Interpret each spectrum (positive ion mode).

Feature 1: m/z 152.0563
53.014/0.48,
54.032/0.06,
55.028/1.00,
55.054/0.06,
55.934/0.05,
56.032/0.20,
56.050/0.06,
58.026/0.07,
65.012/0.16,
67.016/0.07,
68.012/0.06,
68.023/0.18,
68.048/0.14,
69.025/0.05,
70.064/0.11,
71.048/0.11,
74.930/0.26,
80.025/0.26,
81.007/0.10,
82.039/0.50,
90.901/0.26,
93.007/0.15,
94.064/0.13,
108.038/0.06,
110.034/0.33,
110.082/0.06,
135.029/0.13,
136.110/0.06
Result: [M+H]+ of C5H5N5O. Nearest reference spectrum guanine, Nc1nc(=O)c2[nH]cnc2[nH]1; the fit is partial, so an isomer is as likely. tR 23 s.
Fragment ions: 135.029 C5H3N4O+ (loss of NH3); 110.034 C4H4N3O+ (loss of CH2N2); 93.007 C4HN2O+ (loss of CH5N3); 82.039 C3H4N3+ (loss of C2H2N2O); 80.025 C3H2N3+ (loss of C2H4N2O); 65.012 C3HN2+ (loss of C2H5N3O); 55.028 C2H3N2+ (loss of C3H3N3O); 53.014 C2HN2+ (loss of C3H5N3O)

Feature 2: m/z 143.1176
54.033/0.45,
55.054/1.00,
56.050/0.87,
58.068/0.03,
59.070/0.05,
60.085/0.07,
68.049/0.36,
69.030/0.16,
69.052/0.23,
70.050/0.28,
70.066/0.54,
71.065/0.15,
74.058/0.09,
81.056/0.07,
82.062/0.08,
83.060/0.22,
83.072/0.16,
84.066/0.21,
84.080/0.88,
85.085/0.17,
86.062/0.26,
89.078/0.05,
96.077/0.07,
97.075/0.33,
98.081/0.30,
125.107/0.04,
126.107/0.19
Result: Ion formula C7H15N2O+; adduct and structure open. tR 18 s.
Fragment ions: 97.075 C5H9N2+ (loss of C2H6O); 84.080 C5H10N+ (loss of C2H5NO); 83.060 C4H7N2+ (loss of C3H8O); 70.066 C4H8N+ (loss of C3H7NO); 68.049 C4H6N+ (loss of C3H9NO); 56.050 C3H6N+ (loss of C4H9NO); 55.054 C4H7+ (loss of C3H8N2O); 54.033 C3H4N+ (loss of C4H11NO)

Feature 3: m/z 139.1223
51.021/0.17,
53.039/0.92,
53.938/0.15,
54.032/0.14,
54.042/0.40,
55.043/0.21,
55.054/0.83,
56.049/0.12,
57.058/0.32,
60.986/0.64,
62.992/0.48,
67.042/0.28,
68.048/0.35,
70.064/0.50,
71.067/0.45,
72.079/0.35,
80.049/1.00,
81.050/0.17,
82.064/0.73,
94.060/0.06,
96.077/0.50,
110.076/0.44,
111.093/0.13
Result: Ion formula C8H15N2+; adduct and structure open. tR 30 s.
Fragment ions: 82.064 C5H8N+ (loss of C3H7N); 80.049 C5H6N+ (loss of C3H9N); 72.079 C4H10N+ (loss of C4H5N); 70.064 C4H8N+ (loss of C4H7N); 55.054 C4H7+ (loss of C4H8N2); 54.032 C3H4N+ (loss of C5H11N); 53.039 C4H5+ (loss of C4H10N2)

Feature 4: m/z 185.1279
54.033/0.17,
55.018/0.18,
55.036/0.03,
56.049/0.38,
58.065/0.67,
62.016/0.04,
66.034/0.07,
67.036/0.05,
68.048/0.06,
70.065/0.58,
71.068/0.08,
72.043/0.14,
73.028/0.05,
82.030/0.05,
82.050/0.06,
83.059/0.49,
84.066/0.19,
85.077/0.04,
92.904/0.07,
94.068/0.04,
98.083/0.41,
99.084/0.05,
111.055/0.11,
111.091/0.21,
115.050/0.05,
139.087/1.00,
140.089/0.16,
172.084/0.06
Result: Ion C9H17N2O2+, likely [M+H]+ of C9H16N2O2; structure open. tR 27 s.
Fragment ions: 139.087 C7H11N2O+ (loss of C2H6O); 115.050 C4H7N2O2+ (loss of C5H10); 111.091 C6H11N2+ (loss of C3H6O2); 111.055 C5H7N2O+ (loss of C4H10O); 85.077 C4H9N2+ (loss of C5H8O2); 83.059 C4H7N2+ (loss of C5H10O2); 82.030 C4H4NO+ (loss of C5H13NO); 73.028 C3H5O2+ (loss of C6H12N2); 72.043 C3H6NO+ (loss of C6H11NO); 70.065 C4H8N+ (loss of C5H9NO2); 68.048 C4H6N+ (loss of C5H11NO2); 66.034 C4H4N+ (loss of C5H13NO2); 58.065 C3H8N+ (loss of C6H9NO2); 56.049 C3H6N+ (loss of C6H11NO2); 55.018 C3H3O+ (loss of C6H14N2O); 54.033 C3H4N+ (loss of C6H13NO2)

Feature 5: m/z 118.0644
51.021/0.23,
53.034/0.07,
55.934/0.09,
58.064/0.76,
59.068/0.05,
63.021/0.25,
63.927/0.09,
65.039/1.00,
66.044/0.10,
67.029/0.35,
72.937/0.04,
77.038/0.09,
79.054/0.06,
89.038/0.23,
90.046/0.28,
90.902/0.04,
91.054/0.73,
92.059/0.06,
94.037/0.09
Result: Ion formula C8H8N+; adduct and structure open. tR 93 s.
Fragment ions: 91.054 C7H7+ (loss of HCN); 89.038 C7H5+ (loss of CH3N); 79.054 C6H7+ (loss of C2HN); 77.038 C6H5+ (loss of C2H3N); 65.039 C5H5+ (loss of C3H3N)

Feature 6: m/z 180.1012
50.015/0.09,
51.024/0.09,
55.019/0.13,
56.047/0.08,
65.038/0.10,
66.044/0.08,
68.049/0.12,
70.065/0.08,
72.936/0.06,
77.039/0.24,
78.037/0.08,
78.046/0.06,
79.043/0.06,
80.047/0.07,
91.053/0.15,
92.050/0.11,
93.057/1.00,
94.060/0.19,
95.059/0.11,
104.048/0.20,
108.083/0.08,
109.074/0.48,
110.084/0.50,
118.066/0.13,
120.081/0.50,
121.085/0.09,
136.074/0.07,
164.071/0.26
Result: Ion C10H14NO2+, likely [M+H]+ of C10H13NO2; structure open. tR 27 s.
Fragment ions: 164.071 C9H10NO2+ (loss of CH4); 136.074 C8H10NO+ (loss of C2H4O); 120.081 C8H10N+ (loss of C2H4O2); 118.066 C8H8N+ (loss of C2H6O2); 104.048 C7H6N+ (loss of C3H8O2); 92.050 C6H6N+ (loss of C4H8O2); 91.053 C7H7+ (loss of C3H7NO2); 77.039 C6H5+ (loss of C4H9NO2); 70.065 C4H8N+ (loss of C6H6O2); 68.049 C4H6N+ (loss of C6H8O2); 65.038 C5H5+ (loss of C5H9NO2); 55.019 C3H3O+ (loss of C7H11NO); 51.024 C4H3+ (loss of C6H11NO2)

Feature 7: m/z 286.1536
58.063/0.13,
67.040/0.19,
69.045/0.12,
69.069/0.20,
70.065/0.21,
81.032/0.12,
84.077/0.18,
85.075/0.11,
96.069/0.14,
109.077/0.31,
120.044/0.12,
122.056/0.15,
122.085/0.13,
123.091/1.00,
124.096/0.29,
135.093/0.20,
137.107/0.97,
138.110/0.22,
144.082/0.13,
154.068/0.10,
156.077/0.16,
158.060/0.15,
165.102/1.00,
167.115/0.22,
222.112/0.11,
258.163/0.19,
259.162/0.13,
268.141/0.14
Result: Level 4: C16H19N3O2 | [M+H]+. tR 65 s.
Fragment ions: 165.102 C9H13N2O+ (loss of C7H7NO); 158.060 C10H8NO+ (loss of C6H12N2O); 156.077 C6H10N3O2+ (loss of C10H10); 144.082 C10H10N+ (loss of C6H10N2O2); 137.107 C8H13N2+ (loss of C8H7NO2); 135.093 C8H11N2+ (loss of C8H9NO2); 123.091 C7H11N2+ (loss of C9H9NO2); 120.044 C7H6NO+ (loss of C9H14N2O); 109.077 C6H9N2+ (loss of C10H11NO2); 85.075 C4H9N2+; 70.065 C4H8N+; 69.069 C5H9+; 69.045 C3H5N2+

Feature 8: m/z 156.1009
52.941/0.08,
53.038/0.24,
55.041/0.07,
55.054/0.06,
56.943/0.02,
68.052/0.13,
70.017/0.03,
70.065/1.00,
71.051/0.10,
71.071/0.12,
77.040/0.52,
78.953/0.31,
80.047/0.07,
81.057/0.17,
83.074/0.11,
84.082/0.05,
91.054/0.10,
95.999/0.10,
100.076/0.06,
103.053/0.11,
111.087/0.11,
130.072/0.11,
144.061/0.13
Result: Ion formula C8H14NO2+; adduct and structure open. tR 40 s.
Fragment ions: 100.076 C5H10NO+ (loss of C3H4O); 91.054 C7H7+ (loss of CH7NO2); 77.040 C6H5+ (loss of C2H9NO2); 70.065 C4H8N+ (loss of C4H6O2); 55.054 C4H7+ (loss of C4H7NO2); 53.038 C4H5+ (loss of C4H9NO2)

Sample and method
Study organism: Marine sponges, algae and tunicates
Study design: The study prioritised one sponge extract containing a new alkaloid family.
Material: marine sponge n-BuOH extract
Method: UPLC-QTOF MS/MS, Agilent 6545
Extract: n-BuOH partition of EtOH extract
Dataset: Marine Specimens Lab
